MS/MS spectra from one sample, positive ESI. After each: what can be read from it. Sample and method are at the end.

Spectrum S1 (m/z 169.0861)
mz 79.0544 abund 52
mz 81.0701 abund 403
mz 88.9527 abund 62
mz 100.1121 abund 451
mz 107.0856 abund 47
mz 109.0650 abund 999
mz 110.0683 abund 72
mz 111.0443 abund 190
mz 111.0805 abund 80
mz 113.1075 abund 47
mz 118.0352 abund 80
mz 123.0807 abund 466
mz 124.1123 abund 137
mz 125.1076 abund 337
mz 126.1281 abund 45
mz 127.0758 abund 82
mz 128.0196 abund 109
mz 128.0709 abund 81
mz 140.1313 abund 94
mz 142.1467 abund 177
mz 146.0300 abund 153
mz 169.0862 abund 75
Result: Ion C9H13O3+, likely [M+H]+ of C9H12O3; structure open. Observed at 3.0 min.
Fragment ions: 79.0544: C6H7+ (C3H6O3 lost) | 81.0701: C6H9+ (C3H4O3 lost) | 107.0856: C8H11+ (CH2O3 lost) | 109.0650: C7H9O+ (C2H4O2 lost) | 111.0443: C6H7O2+ (C3H6O lost) | 111.0805: C7H11O+ (C2H2O2 lost) | 123.0807: C8H11O+ (CH2O2 lost) | 127.0758: C7H11O2+ (C2H2O lost) | 169.0862: C9H13O3+ (precursor)

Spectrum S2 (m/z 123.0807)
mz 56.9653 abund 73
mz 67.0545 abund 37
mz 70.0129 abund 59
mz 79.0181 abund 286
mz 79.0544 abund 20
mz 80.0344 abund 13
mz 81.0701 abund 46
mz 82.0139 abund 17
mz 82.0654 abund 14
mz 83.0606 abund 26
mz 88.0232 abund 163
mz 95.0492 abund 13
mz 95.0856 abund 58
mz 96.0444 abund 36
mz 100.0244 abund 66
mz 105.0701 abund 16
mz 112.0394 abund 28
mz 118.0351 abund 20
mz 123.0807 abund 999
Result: Ion C8H11O+, likely [M+H]+ of C8H10O; structure open. Observed at 3.0 min.
Fragment ions: 67.0545: C5H7+ (C3H4O lost) | 79.0181: C5H3O+ (C3H8 lost) | 79.0544: C6H7+ (C2H4O lost) | 81.0701: C6H9+ (C2H2O lost) | 95.0492: C6H7O+ (C2H4 lost) | 95.0856: C7H11+ (CO lost) | 105.0701: C8H9+ (H2O lost) | 123.0807: C8H11O+ (precursor)

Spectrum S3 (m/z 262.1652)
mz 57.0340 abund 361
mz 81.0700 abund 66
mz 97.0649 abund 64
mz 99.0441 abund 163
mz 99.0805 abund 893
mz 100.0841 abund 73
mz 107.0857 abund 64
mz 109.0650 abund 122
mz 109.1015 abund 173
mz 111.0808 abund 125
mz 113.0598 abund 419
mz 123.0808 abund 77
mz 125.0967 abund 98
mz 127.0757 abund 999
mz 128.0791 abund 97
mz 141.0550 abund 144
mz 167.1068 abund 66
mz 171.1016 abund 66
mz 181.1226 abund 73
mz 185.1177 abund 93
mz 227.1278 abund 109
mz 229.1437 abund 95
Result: Ion C12H24NO5+, likely [M+NH4]+ of C12H20O5; structure open. Observed at 3.0 min.
Fragment ions: 57.0340: C3H5O+ | 81.0700: C6H9+ | 97.0649: C6H9O+ | 99.0441: C5H7O2+ | 99.0805: C6H11O+ | 107.0857: C8H11+ | 109.0650: C7H9O+ | 109.1015: C8H13+ | 111.0808: C7H11O+ | 113.0598: C6H9O2+ | 123.0808: C8H11O+ | 125.0967: C8H13O+ | 127.0757: C7H11O2+ | 141.0550: C7H9O3+ | 167.1068: C10H15O2+ (C2H9NO3 lost) | 171.1016: C9H15O3+ (C3H9NO2 lost) | 181.1226: C11H17O2+ (CH7NO3 lost) | 185.1177: C10H17O3+ (C2H7NO2 lost) | 227.1278: C12H19O4+ (H2O + NH3 lost)

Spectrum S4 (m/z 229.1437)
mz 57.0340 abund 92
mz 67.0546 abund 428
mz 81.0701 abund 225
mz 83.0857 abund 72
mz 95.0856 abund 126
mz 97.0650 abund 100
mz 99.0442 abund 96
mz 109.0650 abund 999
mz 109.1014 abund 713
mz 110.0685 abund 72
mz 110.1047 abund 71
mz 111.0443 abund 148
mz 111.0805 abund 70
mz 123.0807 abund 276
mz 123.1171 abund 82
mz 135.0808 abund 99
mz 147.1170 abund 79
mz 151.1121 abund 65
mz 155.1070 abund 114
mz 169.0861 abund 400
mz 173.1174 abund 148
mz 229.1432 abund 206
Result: Ion C12H21O4+, likely [M+H]+ of C12H20O4; structure open. Observed at 3.0 min.
Fragment ions: 57.0340: C3H5O+ | 67.0546: C5H7+ | 81.0701: C6H9+ | 83.0857: C6H11+ | 95.0856: C7H11+ | 97.0650: C6H9O+ | 99.0442: C5H7O2+ | 109.0650: C7H9O+ | 109.1014: C8H13+ | 111.0443: C6H7O2+ | 111.0805: C7H11O+ | 123.0807: C8H11O+ | 123.1171: C9H15+ | 135.0808: C9H11O+ (C3H10O3 lost) | 147.1170: C11H15+ (CH6O4 lost) | 151.1121: C10H15O+ (C2H6O3 lost) | 155.1070: C9H15O2+ (C3H6O2 lost) | 169.0861: C9H13O3+ (C3H8O lost) | 173.1174: C9H17O3+ (C3H4O lost) | 229.1432: C12H21O4+ (precursor)

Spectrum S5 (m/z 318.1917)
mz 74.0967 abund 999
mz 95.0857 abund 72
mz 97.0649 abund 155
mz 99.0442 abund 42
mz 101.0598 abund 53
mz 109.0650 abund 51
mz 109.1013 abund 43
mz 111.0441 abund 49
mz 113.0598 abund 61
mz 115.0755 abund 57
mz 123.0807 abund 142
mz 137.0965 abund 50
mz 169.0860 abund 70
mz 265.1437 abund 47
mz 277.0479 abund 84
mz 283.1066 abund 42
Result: Composition C15H28NO6+; not identified further. Observed at 3.0 min.
Fragment ions: 95.0857: C7H11+ | 97.0649: C6H9O+ | 99.0442: C5H7O2+ | 101.0598: C5H9O2+ | 109.0650: C7H9O+ | 109.1013: C8H13+ | 111.0441: C6H7O2+ | 113.0598: C6H9O2+ | 115.0755: C6H11O2+ | 123.0807: C8H11O+ | 137.0965: C9H13O+ | 169.0860: C9H13O3+ | 265.1437: C15H21O4+ (2 H2O + NH3 lost)

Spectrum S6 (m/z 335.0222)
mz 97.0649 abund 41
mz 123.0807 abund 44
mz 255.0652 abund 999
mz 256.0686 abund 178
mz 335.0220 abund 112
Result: Ion C15H11O7S+, likely [M+H]+ of C15H10O7S; structure open. Observed at 3.0 min.
Fragment ions: 255.0652: C15H11O4+ (SO3 lost) | 335.0220: C15H11O7S+ (precursor)

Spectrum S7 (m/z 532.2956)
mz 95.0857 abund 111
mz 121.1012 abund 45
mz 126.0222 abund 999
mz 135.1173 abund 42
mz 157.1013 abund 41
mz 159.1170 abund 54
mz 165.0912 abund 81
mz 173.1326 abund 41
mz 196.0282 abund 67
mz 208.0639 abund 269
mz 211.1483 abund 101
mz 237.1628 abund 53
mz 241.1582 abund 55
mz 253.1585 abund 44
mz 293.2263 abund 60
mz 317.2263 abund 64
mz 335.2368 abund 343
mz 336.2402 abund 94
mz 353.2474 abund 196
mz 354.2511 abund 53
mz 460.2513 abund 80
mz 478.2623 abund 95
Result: Ion C26H46NO8S+, likely [M+H]+ of C26H45NO8S; structure open. Observed at 3.1 min.
Chance of each structure for C26H45NO8S [M+H]+: CC(CCC(=O)NCCS(=O)(=O)O)C1CCC2(O)C3C(O)CC4CC(O)CC(O)C4(C)C3CCC12C (0.04) | CC(CCC(=O)NCCS(=O)(=O)O)C1CCC2C3C(O)C(O)C4CC(O)CCC4(C)C3CC(O)C12C (in silico) (0.03) | CC(CCC(=O)NCCS(=O)(=O)O)C1C(O)CC2C3C(O)C(O)C4CC(O)CCC4(C)C3CCC21C (in silico) (0.03) | not listed (0.90)
Fragment ions: 95.0857: C7H11+ | 121.1012: C9H13+ | 126.0222: C2H8NO3S+ | 135.1173: C10H15+ | 157.1013: C12H13+ | 159.1170: C12H15+ | 165.0912: C10H13O2+ | 173.1326: C13H17+ | 196.0282: C5H10NO5S+ | 208.0639: C7H14NO4S+ | 211.1483: C16H19+ | 241.1582: C17H21O+ | 253.1585: C18H21O+ | 317.2263: C24H29+ | 335.2368: C24H31O+ | 353.2474: C24H33O2+ | 460.2513: C26H38NO4S+ (H8O4 lost) | 478.2623: C26H40NO5S+ (3 H2O lost)

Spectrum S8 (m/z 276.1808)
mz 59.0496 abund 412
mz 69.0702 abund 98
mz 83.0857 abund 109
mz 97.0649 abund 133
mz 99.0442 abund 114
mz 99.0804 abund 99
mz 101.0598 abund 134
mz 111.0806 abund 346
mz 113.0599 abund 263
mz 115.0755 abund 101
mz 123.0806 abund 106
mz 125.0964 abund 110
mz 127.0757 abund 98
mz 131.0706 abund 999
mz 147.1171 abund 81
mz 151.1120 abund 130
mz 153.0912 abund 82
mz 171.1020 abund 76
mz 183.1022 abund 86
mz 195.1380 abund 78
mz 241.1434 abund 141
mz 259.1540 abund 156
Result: Composition C13H26NO5+; not identified further. Observed at 3.1 min.
Fragment ions: 59.0496: C3H7O+ | 69.0702: C5H9+ | 83.0857: C6H11+ | 97.0649: C6H9O+ | 99.0442: C5H7O2+ | 99.0804: C6H11O+ | 101.0598: C5H9O2+ | 111.0806: C7H11O+ | 113.0599: C6H9O2+ | 115.0755: C6H11O2+ | 123.0806: C8H11O+ | 125.0964: C8H13O+ | 127.0757: C7H11O2+ | 131.0706: C6H11O3+ | 147.1171: C11H15+ | 151.1120: C10H15O+ | 171.1020: C9H15O3+ | 183.1022: C10H15O3+ (C3H11NO2 lost) | 195.1380: C12H19O2+ (CH7NO3 lost) | 241.1434: C13H21O4+ (H2O + NH3 lost) | 259.1540: C13H23O5+ (NH3 lost)

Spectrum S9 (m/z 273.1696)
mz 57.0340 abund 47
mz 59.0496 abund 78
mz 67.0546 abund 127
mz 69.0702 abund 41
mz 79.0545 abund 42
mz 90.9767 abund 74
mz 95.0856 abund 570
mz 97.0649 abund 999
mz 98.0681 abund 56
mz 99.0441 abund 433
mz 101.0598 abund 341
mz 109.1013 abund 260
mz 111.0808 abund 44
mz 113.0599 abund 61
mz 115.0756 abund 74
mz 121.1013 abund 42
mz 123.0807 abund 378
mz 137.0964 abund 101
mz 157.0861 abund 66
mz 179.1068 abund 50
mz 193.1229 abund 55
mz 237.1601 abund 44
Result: Composition C14H25O5+; not identified further. Observed at 3.2 min.
Fragment ions: 57.0340: C3H5O+ | 59.0496: C3H7O+ | 67.0546: C5H7+ | 69.0702: C5H9+ | 79.0545: C6H7+ | 95.0856: C7H11+ | 97.0649: C6H9O+ | 99.0441: C5H7O2+ | 101.0598: C5H9O2+ | 109.1013: C8H13+ | 111.0808: C7H11O+ | 113.0599: C6H9O2+ | 115.0756: C6H11O2+ | 121.1013: C9H13+ | 123.0807: C8H11O+ | 137.0964: C9H13O+ | 157.0861: C8H13O3+ | 179.1068: C11H15O2+ (C3H10O3 lost) | 193.1229: C12H17O2+ (C2H8O3 lost)

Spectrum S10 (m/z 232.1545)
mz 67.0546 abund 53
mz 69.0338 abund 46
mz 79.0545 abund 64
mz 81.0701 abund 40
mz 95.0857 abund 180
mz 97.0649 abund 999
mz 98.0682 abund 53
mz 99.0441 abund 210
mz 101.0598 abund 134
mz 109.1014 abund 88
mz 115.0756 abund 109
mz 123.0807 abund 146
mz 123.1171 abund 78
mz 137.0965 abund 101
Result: Ion C11H22NO4+, likely [M+NH4]+ of C11H18O4; structure open. Observed at 3.3 min.
Fragment ions: 67.0546: C5H7+ | 69.0338: C4H5O+ | 79.0545: C6H7+ | 81.0701: C6H9+ | 95.0857: C7H11+ | 97.0649: C6H9O+ | 99.0441: C5H7O2+ | 101.0598: C5H9O2+ | 109.1014: C8H13+ | 115.0756: C6H11O2+ | 123.0807: C8H11O+ | 123.1171: C9H15+ | 137.0965: C9H13O+ (C2H9NO3 lost)

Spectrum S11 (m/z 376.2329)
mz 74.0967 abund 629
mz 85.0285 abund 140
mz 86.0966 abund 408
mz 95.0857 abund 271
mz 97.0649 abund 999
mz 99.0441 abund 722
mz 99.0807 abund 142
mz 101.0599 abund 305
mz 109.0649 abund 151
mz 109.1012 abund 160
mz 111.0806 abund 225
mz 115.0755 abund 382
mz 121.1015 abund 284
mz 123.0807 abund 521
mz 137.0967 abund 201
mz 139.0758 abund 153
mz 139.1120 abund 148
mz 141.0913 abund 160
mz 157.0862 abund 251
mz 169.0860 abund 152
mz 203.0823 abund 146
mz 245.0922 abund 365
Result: Composition C18H34NO7+; not identified further. Observed at 3.3 min.
Fragment ions: 85.0285: C4H5O2+ | 95.0857: C7H11+ | 97.0649: C6H9O+ | 99.0441: C5H7O2+ | 99.0807: C6H11O+ | 101.0599: C5H9O2+ | 109.0649: C7H9O+ | 109.1012: C8H13+ | 111.0806: C7H11O+ | 115.0755: C6H11O2+ | 121.1015: C9H13+ | 123.0807: C8H11O+ | 137.0967: C9H13O+ | 139.0758: C8H11O2+ | 139.1120: C9H15O+ | 141.0913: C8H13O2+ | 157.0862: C8H13O3+ | 169.0860: C9H13O3+

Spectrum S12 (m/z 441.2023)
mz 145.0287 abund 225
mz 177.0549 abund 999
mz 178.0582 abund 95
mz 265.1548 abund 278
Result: C24H28N2O6, seen as [M+H]+. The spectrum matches Diferuloyl putrescine, c1cc(O)c(OC)cc1C=CC(=O)NCCCCNC(=O)C=Cc1ccc(O)c(OC)c1 (MSI level 2). Observed at 3.3 min.
Fragment ions: 145.0287: C9H5O2+ | 177.0549: C10H9O3+ feruloyl acylium | 265.1548: C14H21N2O3+ (*NCCCCNC(=O)C=Cc1ccc(O)c(OC)c1)

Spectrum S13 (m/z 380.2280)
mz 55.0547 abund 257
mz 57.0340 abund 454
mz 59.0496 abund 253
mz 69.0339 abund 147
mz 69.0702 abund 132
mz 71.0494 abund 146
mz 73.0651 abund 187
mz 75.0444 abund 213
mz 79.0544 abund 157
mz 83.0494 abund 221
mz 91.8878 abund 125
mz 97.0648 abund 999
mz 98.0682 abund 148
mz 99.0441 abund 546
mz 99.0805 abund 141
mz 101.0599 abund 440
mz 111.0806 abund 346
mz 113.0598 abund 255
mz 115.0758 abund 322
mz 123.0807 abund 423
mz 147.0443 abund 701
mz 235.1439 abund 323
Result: Ion C17H34NO8+, likely [M+NH4]+ of C17H30O8; structure open. Observed at 3.4 min.
Fragment ions: 55.0547: C4H7+ | 57.0340: C3H5O+ | 59.0496: C3H7O+ | 69.0339: C4H5O+ | 69.0702: C5H9+ | 71.0494: C4H7O+ | 73.0651: C4H9O+ | 75.0444: C3H7O2+ | 79.0544: C6H7+ | 83.0494: C5H7O+ | 97.0648: C6H9O+ | 99.0441: C5H7O2+ | 99.0805: C6H11O+ | 101.0599: C5H9O2+ | 111.0806: C7H11O+ | 113.0598: C6H9O2+ | 115.0758: C6H11O2+ | 123.0807: C8H11O+ | 147.0443: C9H7O2+

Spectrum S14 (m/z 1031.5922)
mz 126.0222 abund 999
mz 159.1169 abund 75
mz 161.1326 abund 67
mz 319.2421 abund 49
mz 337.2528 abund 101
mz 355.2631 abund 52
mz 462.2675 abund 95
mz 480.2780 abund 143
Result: Composition C52H91N2O14S2+; not identified further. Observed at 3.4 min.
Chance of each structure for C26H45NO7S [2M+H]+: taurohyocholic acid, CC(CCC(=O)NCCS(=O)(=O)O)C1CCC2C3C(O)C(O)C4CC(O)CCC4(C)C3CCC12C (0.30) | not listed (0.70)
Fragment ions: 126.0222: C2H8NO3S+ | 159.1169: C12H15+ | 161.1326: C12H17+ | 355.2631: C24H35O2+ | 462.2675: C26H40NO4S+

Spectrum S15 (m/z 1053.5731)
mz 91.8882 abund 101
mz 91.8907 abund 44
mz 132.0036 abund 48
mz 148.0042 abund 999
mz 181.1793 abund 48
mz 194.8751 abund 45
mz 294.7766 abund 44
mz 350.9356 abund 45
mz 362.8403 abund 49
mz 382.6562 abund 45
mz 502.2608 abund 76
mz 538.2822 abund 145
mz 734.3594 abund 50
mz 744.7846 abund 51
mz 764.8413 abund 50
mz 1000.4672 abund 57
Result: Composition C52H90N2NaO14S2+; not identified further. Class: Steroids and steroid derivatives. Observed at 3.4 min.
Chance of each structure for C26H45NO7S [2M+Na]+: taurohyocholic acid, CC(CCC(=O)NCCS(=O)(=O)O)C1CCC2C3C(O)C(O)C4CC(O)CCC4(C)C3CCC12C (0.11) | CC(CC(O)C(=O)NCCS(=O)(=O)O)C1CCC2C3C(O)CC4CC(O)CCC4(C)C3CCC12C (0.06) | Taurocholic acid, CC(CCC(=O)NCCS(=O)(=O)O)C1CCC2C3C(O)CC4CC(O)CCC4(C)C3CC(O)C12C (0.05) | CC(CCC(=O)NCCS(=O)(=O)O)C1C(O)CC2C3C(O)CC4CC(O)CCC4(C)C3CCC21C (0.03) | not listed (0.75)
Fragment ions: 148.0042: C2H7NNaO3S+

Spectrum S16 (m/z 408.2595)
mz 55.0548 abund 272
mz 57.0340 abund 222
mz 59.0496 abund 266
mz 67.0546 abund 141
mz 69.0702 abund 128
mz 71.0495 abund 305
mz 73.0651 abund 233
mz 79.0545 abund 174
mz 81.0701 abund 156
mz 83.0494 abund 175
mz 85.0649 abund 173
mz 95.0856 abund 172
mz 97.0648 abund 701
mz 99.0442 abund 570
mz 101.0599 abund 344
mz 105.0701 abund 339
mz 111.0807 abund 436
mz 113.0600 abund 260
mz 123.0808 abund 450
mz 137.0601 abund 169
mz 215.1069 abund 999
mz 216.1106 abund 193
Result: Ion C19H38NO8+, likely [M+NH4]+ of C19H34O8; structure open. Observed at 3.4 min.
Fragment ions: 55.0548: C4H7+ | 57.0340: C3H5O+ | 59.0496: C3H7O+ | 67.0546: C5H7+ | 69.0702: C5H9+ | 71.0495: C4H7O+ | 73.0651: C4H9O+ | 79.0545: C6H7+ | 81.0701: C6H9+ | 83.0494: C5H7O+ | 85.0649: C5H9O+ | 95.0856: C7H11+ | 97.0648: C6H9O+ | 99.0442: C5H7O2+ | 101.0599: C5H9O2+ | 105.0701: C8H9+ | 111.0807: C7H11O+ | 113.0600: C6H9O2+ | 123.0808: C8H11O+ | 137.0601: C8H9O2+ | 215.1069: C14H15O2+

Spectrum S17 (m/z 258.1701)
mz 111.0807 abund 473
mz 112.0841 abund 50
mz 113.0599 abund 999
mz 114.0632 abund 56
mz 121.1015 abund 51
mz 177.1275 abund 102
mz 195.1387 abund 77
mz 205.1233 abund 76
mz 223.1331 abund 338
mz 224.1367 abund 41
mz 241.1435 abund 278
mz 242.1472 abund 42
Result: Composition C13H24NO4+; not identified further. Observed at 3.5 min.
Fragment ions: 111.0807: C7H11O+ | 113.0599: C6H9O2+ | 121.1015: C9H13+ | 177.1275: C12H17O+ (CH7NO3 lost) | 195.1387: C12H19O2+ (CH5NO2 lost) | 205.1233: C13H17O2+ (2 H2O + NH3 lost) | 223.1331: C13H19O3+ (H2O + NH3 lost) | 241.1435: C13H21O4+ (NH3 lost)

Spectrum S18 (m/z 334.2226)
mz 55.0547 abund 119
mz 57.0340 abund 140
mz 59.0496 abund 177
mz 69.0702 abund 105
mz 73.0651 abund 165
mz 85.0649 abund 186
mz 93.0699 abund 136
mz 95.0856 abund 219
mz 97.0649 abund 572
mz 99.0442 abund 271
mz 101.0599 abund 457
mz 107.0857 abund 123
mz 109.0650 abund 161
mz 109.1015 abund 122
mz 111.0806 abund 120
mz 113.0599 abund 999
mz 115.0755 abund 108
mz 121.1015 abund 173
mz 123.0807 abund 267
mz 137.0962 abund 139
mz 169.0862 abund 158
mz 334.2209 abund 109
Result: Ion C16H32NO6+, likely [M+NH4]+ of C16H28O6; structure open. Observed at 3.5 min.
Fragment ions: 55.0547: C4H7+ | 57.0340: C3H5O+ | 59.0496: C3H7O+ | 69.0702: C5H9+ | 73.0651: C4H9O+ | 85.0649: C5H9O+ | 93.0699: C7H9+ | 95.0856: C7H11+ | 97.0649: C6H9O+ | 99.0442: C5H7O2+ | 101.0599: C5H9O2+ | 107.0857: C8H11+ | 109.0650: C7H9O+ | 109.1015: C8H13+ | 111.0806: C7H11O+ | 113.0599: C6H9O2+ | 115.0755: C6H11O2+ | 121.1015: C9H13+ | 123.0807: C8H11O+ | 137.0962: C9H13O+ | 169.0862: C9H13O3+ | 334.2209: C16H32NO6+ (precursor)

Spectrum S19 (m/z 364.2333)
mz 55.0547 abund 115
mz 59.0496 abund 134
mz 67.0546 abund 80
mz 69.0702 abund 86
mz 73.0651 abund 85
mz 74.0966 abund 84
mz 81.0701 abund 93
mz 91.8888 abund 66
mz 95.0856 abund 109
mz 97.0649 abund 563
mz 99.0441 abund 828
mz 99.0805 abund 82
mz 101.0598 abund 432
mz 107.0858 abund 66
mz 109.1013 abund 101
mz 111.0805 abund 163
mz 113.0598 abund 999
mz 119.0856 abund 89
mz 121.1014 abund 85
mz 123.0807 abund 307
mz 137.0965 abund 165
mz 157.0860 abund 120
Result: Ion C17H34NO7+, likely [M+NH4]+ of C17H30O7; structure open. Observed at 3.6 min.
Fragment ions: 55.0547: C4H7+ | 59.0496: C3H7O+ | 67.0546: C5H7+ | 69.0702: C5H9+ | 73.0651: C4H9O+ | 81.0701: C6H9+ | 95.0856: C7H11+ | 97.0649: C6H9O+ | 99.0441: C5H7O2+ | 99.0805: C6H11O+ | 101.0598: C5H9O2+ | 107.0858: C8H11+ | 109.1013: C8H13+ | 111.0805: C7H11O+ | 113.0598: C6H9O2+ | 119.0856: C9H11+ | 121.1014: C9H13+ | 123.0807: C8H11O+ | 137.0965: C9H13O+ | 157.0860: C8H13O3+

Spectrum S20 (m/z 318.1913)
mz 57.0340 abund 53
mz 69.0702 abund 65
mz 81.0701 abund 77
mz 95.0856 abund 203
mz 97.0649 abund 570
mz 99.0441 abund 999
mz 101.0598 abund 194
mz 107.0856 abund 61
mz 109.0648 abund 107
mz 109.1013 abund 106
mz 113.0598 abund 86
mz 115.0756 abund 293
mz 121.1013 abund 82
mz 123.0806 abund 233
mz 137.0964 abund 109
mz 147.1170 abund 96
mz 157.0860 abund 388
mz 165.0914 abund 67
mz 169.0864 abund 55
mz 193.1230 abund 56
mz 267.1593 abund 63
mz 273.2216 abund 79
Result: Composition C15H28NO6+; not identified further. Observed at 3.6 min.
Fragment ions: 57.0340: C3H5O+ | 69.0702: C5H9+ | 81.0701: C6H9+ | 95.0856: C7H11+ | 97.0649: C6H9O+ | 99.0441: C5H7O2+ | 101.0598: C5H9O2+ | 107.0856: C8H11+ | 109.0648: C7H9O+ | 109.1013: C8H13+ | 113.0598: C6H9O2+ | 115.0756: C6H11O2+ | 121.1013: C9H13+ | 123.0806: C8H11O+ | 137.0964: C9H13O+ | 147.1170: C11H15+ | 157.0860: C8H13O3+ | 165.0914: C10H13O2+ | 169.0864: C9H13O3+ | 193.1230: C12H17O2+

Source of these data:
Source: Mus musculus
Acquired on: Q Exactive
Material: feces
Treatment: mono-colonized with Bifidobacterium longum
Dataset: Mono-Colonized GF Reporter Mice
